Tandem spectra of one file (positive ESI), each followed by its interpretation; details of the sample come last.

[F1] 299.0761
69.0343:41[C4H5O+] 81.0342:67[C5H5O+] 85.0291:55[C4H5O2+] 111.0446:63[C6H7O2+] 137.0235:999[C7H5O3+] 155.0341:61[C7H7O4+]
Composition C13H15O8+; not identified further. (p = 1.00). Collision energy 27.5.

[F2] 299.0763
69.0343:55[C4H5O+] 81.0342:151[C5H5O+] 85.0291:50[C4H5O2+] 109.0289:57[C6H5O2+] 111.0445:54[C6H7O2+] 127.0393:40[C6H7O3+] 137.0235:999[C7H5O3+] 155.0341:47[C7H7O4+] 281.0658:77[C13H13O7+ (H2O lost)]
Composition C13H15O8+; not identified further. (p = 1.00). Collision energy 27.5.

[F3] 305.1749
57.0344:238[C3H5O+] 67.0551:375[C5H7+] 79.0550:547[C6H7+] 81.0342:207[C5H5O+] 81.0706:320[C6H9+] 83.0498:246[C5H7O+] 91.0548:999[C7H7+] 93.0705:320[C7H9+] 95.0861:203[C7H11+] 105.0703:328[C8H9+] 117.0703:412[C9H9+] 119.0859:397[C9H11+] 129.0701:547[C10H9+] 147.0805:261[C10H11O+]
Composition C18H25O4+; not identified further. (p = 0.95). Collision energy 27.5.

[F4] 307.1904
55.0552:275[C4H7+] 67.0551:150[C5H7+] 68.9980:252[C3HO2+] 69.0707:347[C5H9+] 81.0706:193[C6H9+] 83.0862:168[C6H11+] 93.0705:163[C7H9+] 95.0862:175[C7H11+] 111.0081:569[C5H3O3+] 121.1015:139[C9H13+] 127.0393:159[C6H7O3+] 139.0391:316[C7H7O3+] 279.1956:798[C17H27O3+ (CO lost)] 307.1905:999[C18H27O4+ precursor]
Composition C18H27O4+; not identified further. (p = 0.98). Collision energy 27.5.

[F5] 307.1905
55.0559:202 67.0559:124 68.9988:209 69.0716:300 81.0716:162 83.0872:135 93.0705:144[C7H9+] 95.0862:163[C7H11+] 111.0081:523[C5H3O3+] 121.1015:130[C9H13+] 127.0393:154[C6H7O3+] 139.0391:309[C7H7O3+] 279.1957:779[C17H27O3+ (CO lost)] 307.1902:999[C18H27O4+ precursor]
Composition C18H27O4+; not identified further. (p = 0.98). Collision energy 27.5.

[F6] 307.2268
55.0552:333[C4H7+] 67.0551:792[C5H7+] 69.0707:377[C5H9+] 79.0550:524[C6H7+] 81.0706:999[C6H9+] 91.0549:509[C7H7+] 93.0705:618[C7H9+] 95.0498:379[C6H7O+] 95.0861:521[C7H11+] 105.0703:500[C8H9+] 107.0861:346[C8H11+] 119.0860:434[C9H11+] 275.2007:942[C18H27O2+ (CH4O lost)] 307.2273:559[C19H31O3+ precursor]
Composition C19H31O3+; not identified further. (p = 1.00). Collision energy 27.5.
Candidates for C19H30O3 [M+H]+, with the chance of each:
  CCC=CCC1C(=O)C=CC1CCCCCCCC(=O)OC (10%)
  other (90%)

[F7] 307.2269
67.0551:294[C5H7+] 69.0707:144[C5H9+] 79.0550:365[C6H7+] 81.0706:999[C6H9+] 91.0549:204[C7H7+] 93.0705:194[C7H9+] 95.0862:165[C7H11+] 105.0704:206[C8H9+] 107.0861:144[C8H11+] 109.0653:474[C7H9O+] 119.0860:162[C9H11+] 147.1169:137[C11H15+] 275.2007:467[C18H27O2+ (CH4O lost)] 307.2275:208[C19H31O3+ precursor]
Composition C19H31O3+; not identified further. (p = 1.00). Collision energy 27.5.

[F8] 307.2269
55.0552:209[C4H7+] 57.0345:214[C3H5O+] 67.0551:683[C5H7+] 79.0550:503[C6H7+] 81.0707:637[C6H9+] 91.0548:261[C7H7+] 93.0705:497[C7H9+] 95.0862:446[C7H11+] 105.0704:157[C8H9+] 107.0859:164[C8H11+] 109.1016:209[C8H13+] 121.1015:211[C9H13+] 135.1171:144[C10H15+] 307.2270:999[C19H31O3+ precursor]
Composition C19H31O3+; not identified further. (p = 1.00). Collision energy 27.5.

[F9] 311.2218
55.0552:196[C4H7+] 57.0708:130[C4H9+] 68.9980:205[C3HO2+] 69.0707:278[C5H9+] 81.0707:121[C6H9+] 83.0863:147[C6H11+] 111.0081:406[C5H3O3+] 111.0443:106[C6H7O2+] 127.0393:116[C6H7O3+] 139.0391:267[C7H7O3+] 209.1174:200[C12H17O3+] 237.1484:162[C14H21O3+ (C4H10O lost)] 293.2112:999[C18H29O3+ (H2O lost)] 311.2215:200[C18H31O4+ precursor]
C18H31O4+; most likely C18H30O4 as [M+H]+. No structure assigned. (p = 0.92). Collision energy 27.5.
Candidates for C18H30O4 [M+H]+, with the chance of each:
  4-hydroxy-6-(2-hydroxytridecyl)-pyran-2-one, CCCCCCCCCCCC(O)Cc1cc(O)cc(=O)o1 (9%)
  O=c1cc(O)cc(CCCCCCCCCCCCCO)o1 (in silico) (7%)
  other (84%)

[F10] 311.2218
55.0551:197[C4H7+] 57.0708:195[C4H9+] 68.9980:177[C3HO2+] 69.0707:271[C5H9+] 81.0706:121[C6H9+] 83.0862:172[C6H11+] 111.0081:431[C5H3O3+] 111.0444:153[C6H7O2+] 127.0392:132[C6H7O3+] 139.0391:254[C7H7O3+] 209.1175:410[C12H17O3+] 237.1124:282 293.2112:999[C18H29O3+ (H2O lost)] 311.2201:184[C18H31O4+ precursor]
Composition C18H31O4+; not identified further. (p = 1.00). Collision energy 27.5.

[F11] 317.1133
108.0449:39[C6H6NO+] 171.0919:38[C11H11N2+] 173.1080:20[C11H13N2+] 187.0868:73[C11H11N2O+] 199.0868:204[C12H11N2O+] 201.1026:59[C12H13N2O+] 215.0818:70[C12H11N2O2+] 227.1185:28[C14H15N2O+ (C2H2O4 lost)] 229.0973:33[C13H13N2O2+ (C3H4O3 lost)] 243.1131:20[C14H15N2O2+ (C2H2O3 lost)] 255.1132:99[C15H15N2O2+ (CH2O3 lost)] 271.1079:408[C15H15N2O3+ (CH2O2 lost)] 273.1234:25[C15H17N2O3+ (CO2 lost)] 317.1133:999[C16H17N2O5+ precursor]
C16H17N2O5+; most likely C16H16N2O5 as [M+H]+. No structure assigned. (p = 0.82). Collision energy 27.5.

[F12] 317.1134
108.0449:32[C6H6NO+] 171.0922:29[C11H11N2+] 173.1078:24[C11H13N2+] 187.0867:69[C11H11N2O+] 199.0867:187[C12H11N2O+] 201.1026:69[C12H13N2O+] 215.0816:64[C12H11N2O2+] 229.0972:39[C13H13N2O2+ (C3H4O3 lost)] 243.1137:26[C14H15N2O2+ (C2H2O3 lost)] 255.0664:23[C15H11O4+ (CH6N2O lost)] 255.1126:67[C15H15N2O2+ (CH2O3 lost)] 271.1078:425[C15H15N2O3+ (CH2O2 lost)] 273.1234:26[C15H17N2O3+ (CO2 lost)] 317.1133:999[C16H17N2O5+ precursor]
C16H17N2O5+; most likely C16H16N2O5 as [M+H]+. No structure assigned. (p = 0.82). Collision energy 27.5.

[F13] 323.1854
67.0551:130[C5H7+] 69.0707:232[C5H9+] 81.0706:370[C6H9+] 95.0861:343[C7H11+] 97.1019:156[C7H13+] 105.0704:140[C8H9+] 107.0860:151[C8H11+] 109.1016:255[C8H13+] 119.0859:148[C9H11+] 125.0601:301[C7H9O2+] 193.0861:250[C11H13O3+] 263.1643:843[C16H23O3+ (C2H4O2 lost)] 305.1749:395[C18H25O4+ (H2O lost)] 323.1855:999[C18H27O5+ precursor]
Composition C18H27O5+; not identified further. (p = 1.00). Collision energy 27.5.

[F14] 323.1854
67.0550:208[C5H7+] 69.0707:293[C5H9+] 81.0706:470[C6H9+] 93.0705:207[C7H9+] 95.0861:399[C7H11+] 105.0703:176[C8H9+] 107.0861:207[C8H11+] 109.1016:274[C8H13+] 125.0600:346[C7H9O2+] 165.0912:174[C10H13O2+] 193.0861:290[C11H13O3+] 263.1643:889[C16H23O3+ (C2H4O2 lost)] 305.1747:457[C18H25O4+ (H2O lost)] 323.1853:999[C18H27O5+ precursor]
Composition C18H27O5+; not identified further. (p = 1.00). Collision energy 27.5.

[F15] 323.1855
67.0551:286[C5H7+] 69.0707:284[C5H9+] 81.0707:427[C6H9+] 93.0706:234[C7H9+] 95.0861:406[C7H11+] 105.0704:262[C8H9+] 119.0858:252[C9H11+] 125.0601:469[C7H9O2+] 127.0393:600[C6H7O3+] 193.0861:247[C11H13O3+] 263.1644:834[C16H23O3+ (C2H4O2 lost)] 277.1801:262[C17H25O3+ (CH2O2 lost)] 305.1752:500[C18H25O4+ (H2O lost)] 323.1856:999[C18H27O5+ precursor]
Composition C18H27O5+; not identified further. (p = 0.92). Collision energy 27.5.

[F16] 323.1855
69.0708:136[C5H9+] 81.0706:212[C6H9+] 93.0704:134[C7H9+] 95.0862:193[C7H11+] 105.0704:152[C8H9+] 107.0861:134[C8H11+] 109.1016:157[C8H13+] 125.0600:448[C7H9O2+] 193.0862:218[C11H13O3+] 263.1645:808[C16H23O3+ (C2H4O2 lost)] 277.1804:201[C17H25O3+ (CH2O2 lost)] 287.1644:143[C18H23O3+ (2 H2O lost)] 305.1749:480[C18H25O4+ (H2O lost)] 323.1855:999[C18H27O5+ precursor]
Composition C18H27O5+; not identified further. (p = 1.00). Collision energy 27.5.

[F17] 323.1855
69.0343:405[C4H5O+] 69.0707:399[C5H9+] 81.0706:423[C6H9+] 93.0705:373[C7H9+] 95.0861:437[C7H11+] 105.0704:507[C8H9+] 107.0860:394[C8H11+] 111.0809:999[C7H11O+] 153.0548:402[C8H9O3+] 245.1541:622[C16H21O2+ (C2H6O3 lost)] 263.1644:699[C16H23O3+ (C2H4O2 lost)] 287.1642:406[C18H23O3+ (2 H2O lost)] 305.1750:952[C18H25O4+ (H2O lost)] 323.1858:404[C18H27O5+ precursor]
Composition C18H27O5+; not identified further. (p = 0.98). Collision energy 27.5.

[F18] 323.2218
55.0552:111[C4H7+] 67.0551:138[C5H7+] 69.0707:151[C5H9+] 71.0500:54[C4H7O+] 81.0706:228[C6H9+] 83.0863:137[C6H11+] 95.0861:317[C7H11+] 97.1018:108[C7H13+] 109.1016:196[C8H13+] 121.1015:63[C9H13+] 123.1171:86[C9H15+] 137.1327:40[C10H17+] 257.2114:234[C15H29O3+ (C4H2O lost)] 323.2218:999[C19H31O4+ precursor]
Composition C19H31O4+; not identified further. (p = 0.99). Collision energy 27.5.

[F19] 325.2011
55.0552:96[C4H7+] 68.9980:87[C3HO2+] 69.0707:114[C5H9+] 81.0706:84[C6H9+] 83.0863:76[C6H11+] 93.0708:65[C7H9+] 95.0862:82[C7H11+] 111.0081:218[C5H3O3+] 127.0395:72[C6H7O3+] 137.0599:467[C8H9O2+] 139.0392:140[C7H7O3+] 226.1117:160 279.1960:280[C17H27O3+ (CH2O2 lost)] 307.1905:999[C18H27O4+ (H2O lost)]
C18H29O5+; most likely C18H28O5 as [M+H]+. No structure assigned. (p = 0.99). Collision energy 27.5.
Candidates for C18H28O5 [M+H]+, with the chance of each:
  O=C(O)CCCCCCCCCCCCc1cc(O)cc(=O)o1 (in silico) (12%)
  other (88%)

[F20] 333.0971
107.0497:404[C7H7O+] 131.0494:921[C9H7O+] 133.0651:220[C9H9O+] 145.0650:406[C10H9O+] 157.0651:334[C11H9O+] 159.0443:464[C10H7O2+] 159.0807:251[C11H11O+] 165.0703:393[C13H9+] 173.0601:270[C11H9O2+] 183.0807:474[C13H11O+] 187.0756:203[C12H11O2+] 201.0913:308[C13H13O2+] 211.0756:845[C14H11O2+] 229.0862:999[C14H13O3+]
C17H17O7+; most likely C17H16O7 as [M+H]+. No structure assigned. (p = 0.79). Collision energy 27.5.

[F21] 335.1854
55.0551:92[C4H7+] 67.0551:72[C5H7+] 68.9980:60[C3HO2+] 69.0707:73[C5H9+] 79.0550:58[C6H7+] 81.0706:137[C6H9+] 83.0863:65[C6H11+] 93.0705:75[C7H9+] 95.0861:112[C7H11+] 111.0081:93[C5H3O3+] 121.1015:58[C9H13+] 127.0392:999[C6H7O3+] 293.1747:158[C17H25O4+ (C2H2O lost)] 335.1856:140[C19H27O5+ precursor]
Composition C19H27O5+; not identified further. (p = 1.00). Collision energy 27.5.

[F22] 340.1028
69.0343:42[C4H5O+] 104.0499:49[C7H6N+] 178.0501:999[C9H8NO3+]
Composition C15H18NO8+; not identified further. (p = 1.00). Collision energy 27.5.

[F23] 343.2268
81.0706:308[C6H9+] 91.0548:352[C7H7+] 93.0705:675[C7H9+] 95.0497:619[C6H7O+] 95.0861:969[C7H11+] 105.0703:889[C8H9+] 107.0859:581[C8H11+] 119.0858:315[C9H11+] 135.0806:341[C9H11O+] 145.1012:941[C11H13+] 151.0754:480[C9H11O2+] 163.1119:647[C11H15O+] 221.1535:323[C14H21O2+] 343.2269:999[C22H31O3+ precursor]
Composition C22H31O3+; not identified further. (p = 1.00). Collision energy 27.5.

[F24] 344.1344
69.0344:91[C4H5O+] 85.0291:241[C4H5O2+] 91.0549:193[C7H7+] 97.0290:92[C5H5O2+] 119.0495:450[C8H7O+] 123.0443:51[C7H7O2+] 136.0759:940[C8H10NO+] 147.0443:123[C9H7O2+] 163.0392:108[C9H7O3+] 165.0549:81[C9H9O3+] 182.0474:57 182.0814:999[C9H12NO3+] 263.0587:47 281.0678:49
Composition C15H22NO8+; not identified further. (p = 1.00). Collision energy 27.5.

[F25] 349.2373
57.0344:358[C3H5O+] 67.0551:402[C5H7+] 79.0550:399[C6H7+] 81.0706:404[C6H9+] 91.0548:508[C7H7+] 93.0705:440[C7H9+] 95.0862:294[C7H11+] 105.0703:354[C8H9+] 107.0860:188[C8H11+] 119.0858:293[C9H11+] 131.0858:286[C10H11+] 133.1015:180[C10H13+] 219.1746:999[C15H23O+] 349.2397:200[C21H33O4+ precursor]
Composition C21H33O4+; not identified further. (p = 0.98). Collision energy 27.5.

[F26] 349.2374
67.0551:773[C5H7+] 69.0707:789[C5H9+] 79.0549:618[C6H7+] 81.0706:996[C6H9+] 91.0548:737[C7H7+] 93.0705:615[C7H9+] 95.0861:610[C7H11+] 105.0703:999[C8H9+] 107.0497:425[C7H7O+] 119.0858:513[C9H11+] 131.0858:392[C10H11+] 133.1013:587[C10H13+] 275.2007:673[C18H27O2+ (C3H6O2 lost)] 349.2378:371[C21H33O4+ precursor]
Composition C21H33O4+; not identified further. (p = 1.00). Collision energy 27.5.
Candidates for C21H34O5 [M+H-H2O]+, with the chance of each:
  CCC=CCC1C(=O)C=CC1CCCCCCCC(=O)OCC(O)CO (38%)
  other (62%)

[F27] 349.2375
57.0344:305[C3H5O+] 67.0551:383[C5H7+] 79.0549:530[C6H7+] 81.0706:999[C6H9+] 91.0548:502[C7H7+] 93.0705:436[C7H9+] 95.0861:300[C7H11+] 105.0704:376[C8H9+] 107.0860:312[C8H11+] 109.0653:367[C7H9O+] 119.0858:357[C9H11+] 219.1745:801[C15H23O+] 275.2007:328[C18H27O2+ (C3H6O2 lost)] 349.2382:307[C21H33O4+ precursor]
Composition C21H33O4+; not identified further. (p = 1.00). Collision energy 27.5.
Candidates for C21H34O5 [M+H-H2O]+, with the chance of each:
  CCC=CCC1C(=O)C=CC1CCCCCCCC(=O)OCC(O)CO (38%)
  other (62%)

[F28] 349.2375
67.0551:452[C5H7+] 69.0708:261[C5H9+] 79.0550:477[C6H7+] 81.0706:884[C6H9+] 91.0548:328[C7H7+] 93.0706:448[C7H9+] 95.0861:336[C7H11+] 105.0704:475[C8H9+] 107.0861:334[C8H11+] 109.0654:294[C7H9O+] 119.0858:290[C9H11+] 133.1014:256[C10H13+] 275.2008:999[C18H27O2+ (C3H6O2 lost)] 349.2405:402[C21H33O4+ precursor]
Composition C21H33O4+; not identified further. (p = 1.00). Collision energy 27.5.
Candidates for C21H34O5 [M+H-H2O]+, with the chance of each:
  CCC=CCC1C(=O)C=CC1CCCCCCCC(=O)OCC(O)CO (38%)
  other (62%)

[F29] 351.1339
91.0548:121[C7H7+] 119.0495:269[C8H7O+] 147.0442:999[C9H7O2+]
C20H19N2O4+; most likely C20H18N2O4 as [M+H]+. No structure assigned. (p = 0.98). Collision energy 27.5.
Candidates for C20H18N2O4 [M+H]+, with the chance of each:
  O=C(C=Cc1ccc(O)cc1)NC(Cc1c[nH]c2ccccc12)C(=O)O (38%)
  other (62%)

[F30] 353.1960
55.0550:129[C4H7+] 67.0550:144[C5H7+] 68.9978:58[C3HO2+] 69.0707:90[C5H9+] 79.0549:129[C6H7+] 81.0707:215[C6H9+] 83.0861:95[C6H11+] 93.0705:95[C7H9+] 95.0860:113[C7H11+] 121.1016:97[C9H13+] 127.0392:999[C6H7O3+] 131.0850:62[C10H11+] 293.1754:199[C17H25O4+ (C2H4O2 lost)] 335.1860:576[C19H27O5+ (H2O lost)]
C19H29O6+; most likely C19H28O6 as [M+H]+. No structure assigned. (p = 0.95). Collision energy 27.5.
Candidates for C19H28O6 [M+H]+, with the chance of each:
  O=C(O)CCCCCCCCCCCC(=O)Cc1cc(O)cc(=O)o1 (in silico) (21%)
  other (79%)

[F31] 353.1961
69.0343:516[C4H5O+] 79.0551:282[C6H7+] 81.0706:402[C6H9+] 85.0291:312[C4H5O2+] 93.0705:361[C7H9+] 95.0861:333[C7H11+] 105.0704:333[C8H9+] 107.0861:678[C8H11+] 121.1014:496[C9H13+] 123.1171:374[C9H15+] 131.0858:496[C10H11+] 149.0963:999[C10H13O+] 191.1069:319[C12H15O2+] 209.1173:282[C12H17O3+]
Composition C19H29O6+; not identified further. (p = 1.00). Collision energy 27.5.

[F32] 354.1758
53.0395:66[C4H5+] 69.0343:329[C4H5O+] 73.0292:62[C3H5O2+] 81.0343:233[C5H5O+] 85.0291:999[C4H5O2+] 87.0084:464[C3H3O3+] 97.0291:277[C5H5O2+] 99.0446:128[C5H7O2+] 105.0188:784[C3H5O4+] 109.0289:238[C6H5O2+] 127.0393:703[C6H7O3+] 145.0497:360[C6H9O4+] 159.0291:126[C6H7O5+] 231.0501:172
C14H28NO9+; most likely C14H24O9 as [M+NH4]+. No structure assigned. (p = 0.98). Collision energy 27.5.
Candidates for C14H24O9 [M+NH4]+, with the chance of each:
  CC(C)CCOC1OC(COC(=O)CC(=O)O)C(O)C(O)C1O (in silico) (7%)
  CCCCCOC1OC(COC(=O)CC(=O)O)C(O)C(O)C1O (in silico) (5%)
  other (88%)

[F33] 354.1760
57.0344:40[C3H5O+] 71.0498:47[C4H7O+] 85.0292:56[C4H5O2+] 85.0654:70[C5H9O+] 95.0499:53[C6H7O+] 101.0240:128[C4H5O3+] 113.0602:999[C6H9O2+] 119.0495:51[C8H7O+] 131.0706:388[C6H11O3+] 139.0757:63[C8H11O2+] 147.0447:66[C9H7O2+] 157.0865:54[C8H13O3+] 175.0968:62[C8H15O4+] 193.0497:437[C10H9O4+]
C14H28NO9+; most likely C14H24O9 as [M+NH4]+. No structure assigned. (p = 0.91). Collision energy 27.5.

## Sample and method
Species named by the depositors: Nephrolepis auriculata
MS platform: Q Exactive
Study: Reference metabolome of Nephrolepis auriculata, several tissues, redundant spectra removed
